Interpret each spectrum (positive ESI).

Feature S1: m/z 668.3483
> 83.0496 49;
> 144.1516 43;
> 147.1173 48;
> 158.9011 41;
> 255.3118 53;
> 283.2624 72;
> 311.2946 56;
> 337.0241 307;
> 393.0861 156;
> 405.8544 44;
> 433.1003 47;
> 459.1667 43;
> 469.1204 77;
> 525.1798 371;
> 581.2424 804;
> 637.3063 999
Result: No annotation. tR 5.6 min.

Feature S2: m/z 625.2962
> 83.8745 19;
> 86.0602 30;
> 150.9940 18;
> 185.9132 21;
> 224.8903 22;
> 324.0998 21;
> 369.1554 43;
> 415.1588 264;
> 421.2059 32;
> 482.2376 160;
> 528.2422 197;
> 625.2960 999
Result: Likely formula C29H42N6O8 ([M+Na]+, ion C29H42N6NaO8+). (p = 0.96). tR 2.7 min.
Peak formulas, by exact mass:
86.0602 C4H8NO+
482.2376 C23H33N5NaO5+
528.2422 C24H35N5NaO7+ (C5H7NO lost)
625.2960 C29H42N6NaO8+ (precursor)

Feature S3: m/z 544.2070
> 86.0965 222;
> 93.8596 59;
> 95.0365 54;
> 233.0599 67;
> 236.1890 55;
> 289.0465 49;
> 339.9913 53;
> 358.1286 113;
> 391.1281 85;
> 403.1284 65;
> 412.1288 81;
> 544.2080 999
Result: Unassigned. tR 2.6 min.

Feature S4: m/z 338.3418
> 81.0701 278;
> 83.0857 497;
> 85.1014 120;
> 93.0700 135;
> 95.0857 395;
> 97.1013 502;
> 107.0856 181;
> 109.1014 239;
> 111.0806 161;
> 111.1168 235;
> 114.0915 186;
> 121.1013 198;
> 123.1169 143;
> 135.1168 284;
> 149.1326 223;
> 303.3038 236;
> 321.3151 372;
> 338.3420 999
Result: Composition C22H44NO+; not identified further. Class: Fatty Acyls. (p = 1.00). tR 5.6 min.
Peak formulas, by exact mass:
81.0701 C6H9+
83.0857 C6H11+
85.1014 C6H13+
93.0700 C7H9+
95.0857 C7H11+
97.1013 C7H13+
107.0856 C8H11+
109.1014 C8H13+
111.0806 C7H11O+
111.1168 C8H15+
114.0915 C6H12NO+
121.1013 C9H13+
123.1169 C9H15+
135.1168 C10H15+
149.1326 C11H17+
303.3038 C22H39+ (H2O + NH3 lost)
321.3151 C22H41O+ (NH3 lost)
338.3420 C22H44NO+ (precursor)

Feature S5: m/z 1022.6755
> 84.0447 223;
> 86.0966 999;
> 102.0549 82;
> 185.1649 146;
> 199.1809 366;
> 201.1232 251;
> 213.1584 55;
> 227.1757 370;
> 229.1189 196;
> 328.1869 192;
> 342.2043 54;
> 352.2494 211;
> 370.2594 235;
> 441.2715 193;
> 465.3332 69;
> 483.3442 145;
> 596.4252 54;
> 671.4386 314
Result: Likely formula C52H91N7O13 ([M+H]+, ion C52H92N7O13+). (p = 0.98). tR 5.8 min.
Peak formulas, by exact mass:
84.0447 C4H6NO+
86.0966 C5H12N+
102.0549 C4H8NO2+
185.1649 C10H21N2O+
199.1809 C11H23N2O+
201.1232 C9H17N2O3+
227.1757 C12H23N2O2+
342.2043 C17H24N7O+
Possible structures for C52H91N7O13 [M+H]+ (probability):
CC(C)CCCCCCCCCC1CC(=O)NC(CCC(=O)O)C(=O)NC(CC(C)C)C(=O)NC(CC(C)C)C(=O)NC(C(C)C)C(=O)NC(CC(=O)O)C(=O)NC(CC(C)C)C(=O)NC(C(C)C)C(=O)O1 0.30
CCC(C)CCCCCCCCC1CC(=O)NC(CCC(=O)O)C(=O)NC(CC(C)C)C(=O)NC(CC(C)C)C(=O)NC(C(C)C)C(=O)NC(CC(=O)O)C(=O)NC(CC(C)C)C(=O)NC(C(C)C)C(=O)O1 0.06
CCCCCCCCCCCCCC1OC(=O)C(CC(C)C)NC(=O)C(CC(C)C)NC(=O)C(CC(=O)O)NC(=O)C(C(C)C)NC(=O)C(CC(C)C)NC(=O)C(C(C)C)NC(=O)C(CCC(=O)O)NC1=O 0.05
CCC(C)C1NC(=O)C(CC(C)C)NC(=O)C(CC(=O)O)NC(=O)C(C(C)C)NC(=O)C(CC(C)C)NC(=O)C(CC(C)C)NC(=O)C(CCC(=O)O)NC(=O)CC(CCCCCCCCC(C)C)OC1=O 0.04
other 0.55

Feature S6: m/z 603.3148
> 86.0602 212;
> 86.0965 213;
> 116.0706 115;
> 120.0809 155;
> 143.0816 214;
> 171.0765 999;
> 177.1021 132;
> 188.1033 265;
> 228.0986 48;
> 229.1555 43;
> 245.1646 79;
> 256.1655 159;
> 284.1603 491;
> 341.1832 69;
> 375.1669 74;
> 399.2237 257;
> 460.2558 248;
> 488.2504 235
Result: Likely formula C29H42N6O8 ([M+H]+, ion C29H43N6O8+). (p = 0.99). tR 2.7 min.
Peak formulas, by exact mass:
86.0602 C4H8NO+
86.0965 C5H12N+
116.0706 C5H10NO2+
120.0809 C8H10N+
143.0816 C6H11N2O2+
171.0765 C7H11N2O3+
177.1021 C10H13N2O+
188.1033 C7H14N3O3+
228.0986 C9H14N3O4+
229.1555 C11H21N2O3+
245.1646 C15H21N2O+
256.1655 C12H22N3O3+
284.1603 C13H22N3O4+
375.1669 C18H23N4O5+
399.2237 C18H31N4O6+
460.2558 C23H34N5O5+
488.2504 C24H34N5O6+

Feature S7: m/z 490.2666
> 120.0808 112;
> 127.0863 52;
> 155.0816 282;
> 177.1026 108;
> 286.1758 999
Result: Likely formula C24H35N5O6 ([M+H]+, ion C24H36N5O6+). Class: Polypeptides. (p = 0.99). tR 2.8 min.
Peak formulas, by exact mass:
120.0808 C8H10N+
127.0863 C6H11N2O+
155.0816 C7H11N2O2+
177.1026 C10H13N2O+
286.1758 C13H24N3O4+

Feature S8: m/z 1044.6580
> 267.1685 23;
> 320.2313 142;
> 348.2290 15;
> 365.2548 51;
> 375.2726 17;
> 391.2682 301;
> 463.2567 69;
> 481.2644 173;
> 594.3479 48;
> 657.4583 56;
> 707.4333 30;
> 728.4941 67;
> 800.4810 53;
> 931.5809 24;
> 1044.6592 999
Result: Level 2: Surfactin B | C52H91N7O13 | [M+Na]+ | CC(C)CCCCCCCCC1CC(=O)NC(CCC(=O)O)C(=O)NC(CC(C)C)C(=O)NC(CC(C)C)C(=O)NC(C(C)C)C(=O)NC(CC(=O)O)C(=O)NC(CC(C)C)C(=O)NC(CC(C)C)C(=O)O1 Chain isomers are possible. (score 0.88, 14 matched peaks). tR 5.7 min.
Peak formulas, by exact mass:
267.1685 C12H24N2NaO3+
320.2313 C16H31N3NaO2+
1044.6592 C52H91N7NaO13+ (precursor)

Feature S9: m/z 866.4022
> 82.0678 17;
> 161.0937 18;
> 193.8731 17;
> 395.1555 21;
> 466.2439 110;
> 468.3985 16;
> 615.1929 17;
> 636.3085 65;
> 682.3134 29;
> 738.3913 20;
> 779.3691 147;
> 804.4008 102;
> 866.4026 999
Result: Not annotated. tR 2.5 min.

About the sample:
Species: Bacillus amyloliquefaciens
Acquired on: Q Exactive
Preparation in this study: Agar sections of colonies extracted; UHPLC C18 (Kinetex 50x2 mm) with water/acetonitrile formic acid gradient; Q Exactive positive mode DDA MS/MS.
Medium: King's B agar
Time: 48 h
Treatment: monoculture
Strain: FZB42
Data set: PCL1606-amyloliquefaciens defin
